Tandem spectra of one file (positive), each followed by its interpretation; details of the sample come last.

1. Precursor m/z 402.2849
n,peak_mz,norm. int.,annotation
1,67.055,125,C5H7+
2,69.070,119,C5H9+
3,74.060,1000,C3H8NO+
4,94.065,147,C6H8N+
5,95.086,162,C7H11+
6,96.081,157,C6H10N+
7,99.081,145,C6H11O+
8,109.101,117,C8H13+
9,139.112,325,C9H15O+
10,153.127,540,C10H17O+
11,155.107,127,C9H15O2+
12,173.117,318,C9H17O3+
13,194.154,263,C12H20NO+
14,212.164,478,C12H22NO2+ loss of C9H18O4
15,230.175,344,C12H24NO3+ loss of C9H16O3
16,367.209,119,
17,384.274,120,C21H38NO5+ loss of H2O
18,402.287,609,precursor
Best ion formula, uncertain: C21H40NO6+. Elutes at 233 s.

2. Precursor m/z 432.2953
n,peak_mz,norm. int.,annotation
1,60.045,86,C2H6NO+
2,86.060,58,C4H8NO+
3,87.044,126,C4H7O2+
4,98.060,40,C5H8NO+
5,127.039,148,C6H7O3+
6,128.071,325,C6H10NO2+
7,146.081,1000,C6H12NO3+
8,147.085,28,
9,198.149,72,C11H20NO2+
10,216.160,91,C11H22NO3+
11,246.170,146,C12H24NO4+ loss of C10H18O3
12,253.195,37,
13,271.060,35,
14,271.205,61,C19H27O+ loss of C3H15NO6
15,288.180,67,C14H26NO5+ loss of C8H16O2
16,318.191,79,C15H28NO6+ loss of C7H14O
17,414.284,35,
18,432.294,210,precursor
Best ion formula, uncertain: C22H42NO7+. Elutes at 227 s.

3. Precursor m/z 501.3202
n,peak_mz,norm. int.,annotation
1,95.085,370,C7H11+
2,105.070,304,C8H9+
3,119.086,534,C9H11+
4,145.101,659,C11H13+
5,159.117,326,C12H15+
6,161.132,329,C12H17+
7,163.039,304,C9H7O3+
8,173.133,838,C13H17+
9,175.148,577,C13H19+
10,177.055,696,C10H9O3+
11,187.148,1000,C14H19+
12,189.128,496,C13H17O+
13,189.164,342,C14H21+
14,191.143,406,C13H19O+
15,201.164,882,C15H21+
16,203.143,427,C14H19O+
17,437.308,544,
18,455.316,637,C29H43O4+ loss of CH2O2
Level 4: C30H45O6+. Elutes at 228 s.

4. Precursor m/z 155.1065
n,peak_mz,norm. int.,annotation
1,55.055,234,C4H7+ loss of C5H8O2
2,67.055,974,C5H7+ loss of C4H8O2
3,69.070,145,C5H9+ loss of C4H6O2
4,71.049,275,C4H7O+ loss of C5H8O
5,71.086,363,C5H11+ loss of C4H4O2
6,72.937,229,
7,81.034,158,C5H5O+ loss of C4H10O
8,81.070,215,C6H9+ loss of C3H6O2
9,85.028,282,C4H5O2+ loss of C5H10
10,93.070,208,C7H9+ loss of C2H6O2
11,95.049,235,C6H7O+ loss of C3H8O
12,95.085,972,C7H11+ loss of C2H4O2
13,99.080,155,C6H11O+ loss of C3H4O
14,109.101,1000,C8H13+ loss of CH2O2
15,113.964,366,
16,131.974,165,
17,137.096,154,C9H13O+ loss of H2O
18,155.106,172,precursor
Ion formula C9H15O2+; adduct and structure open. Elutes at 224 s.
Structure candidates, most likely first: 5-pentyl-3H-furan-2-one, CCCCCC1=CCC(=O)O1 as [M+H]+: 0.10; 4-oxononanoic acid, CCCCCC(=O)CCC(=O)O as [M+H-H2O]+: 0.06; none of these: 0.84

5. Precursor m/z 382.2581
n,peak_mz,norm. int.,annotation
1,70.065,25,C4H8N+
2,93.070,13,
3,95.086,17,
4,107.085,13,
5,121.101,14,
6,145.028,19,C9H5O2+
7,147.044,23,C9H7O2+
8,149.132,19,C11H17+
9,177.054,64,C10H9O3+
10,178.058,59,
11,179.130,12,
12,262.216,28,C17H28NO+ loss of C4H8O4
13,273.185,12,
14,290.211,417,C18H28NO2+ loss of C3H8O3
15,291.218,36,
16,308.221,59,C18H30NO3+ loss of C3H6O2
17,364.248,21,C21H34NO4+ loss of H2O
18,382.259,1000,precursor
Best ion formula, uncertain: C21H36NO5+. Elutes at 227 s.

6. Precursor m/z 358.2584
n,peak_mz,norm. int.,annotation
1,67.055,58,C5H7+
2,79.054,54,C6H7+
3,81.070,95,C6H9+
4,93.070,61,C7H9+
5,95.085,62,C7H11+
6,97.101,63,C7H13+
7,107.085,67,C8H11+
8,113.059,56,C6H9O2+
9,121.101,90,C9H13+
10,124.112,72,C8H14N+
11,125.096,58,C8H13O+
12,135.117,48,C10H15+
13,168.138,48,C10H18NO+ loss of C9H18O4
14,170.118,86,C9H16NO2+ loss of C10H20O3
15,304.226,229,C19H30NO2+ loss of 3 H2O
16,322.237,483,C19H32NO3+ loss of 2 H2O
17,340.248,171,C19H34NO4+ loss of H2O
18,358.259,1000,precursor
C19H36NO5+; most likely C19H35NO5 as [M+H]+. No structure assigned. Elutes at 224 s.

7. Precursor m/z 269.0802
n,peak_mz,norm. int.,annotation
1,67.055,101,C5H7+
2,79.054,51,C6H7+ loss of C10H6O4
3,81.070,136,
4,91.054,43,C7H7+ loss of C9H6O4
5,93.070,99,
6,95.085,59,
7,105.070,46,C8H9+ loss of C8H4O4
8,107.085,53,
9,109.028,47,C6H5O2+ loss of C10H8O2
10,109.101,44,
11,121.101,53,
12,131.086,44,
13,133.101,45,
14,159.117,54,
15,213.092,52,C14H13O2+ loss of C2O2
16,236.182,48,
17,254.058,44,C15H10O4+•
18,269.081,1000,precursor
Precursor ion composition C16H13O4+; no structure assigned. Elutes at 232 s.

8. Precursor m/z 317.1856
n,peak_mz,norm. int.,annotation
1,118.065,52,C8H8N+ loss of C10H17NO3
2,130.123,52,C7H16NO+ loss of C11H9NO2
3,132.081,351,C9H10N+ loss of C9H15NO3
4,140.107,52,C8H14NO+ loss of C10H11NO2
5,144.081,115,C10H10N+ loss of C8H15NO3
6,146.060,674,C9H8NO+ loss of C9H17NO2
7,147.063,26,
8,153.055,22,
9,170.060,28,
10,174.055,22,
11,186.113,38,
12,188.071,1000,C11H10NO2+ loss of C7H15NO
13,189.074,63,
14,253.170,42,C17H21N2+ loss of CH2O2 + H2O
15,271.180,89,C17H23N2O+ loss of CH2O2
16,299.173,32,
17,317.184,40,precursor
C18H25N2O3+; most likely C18H24N2O3 as [M+H]+. No structure assigned. Elutes at 229 s.

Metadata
Source given for the study: C57BL/6N
Mass spectrometer: Q Exactive
Preparation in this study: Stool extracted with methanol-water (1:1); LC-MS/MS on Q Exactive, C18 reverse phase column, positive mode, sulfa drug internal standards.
Latitude and longitude as deposited: 42.06 N, 87.67 W
Method: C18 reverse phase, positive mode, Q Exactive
Time: necropsy
Material: control food
Extract: methanol-water (1:1)
Data set: ONR Primary - Stool
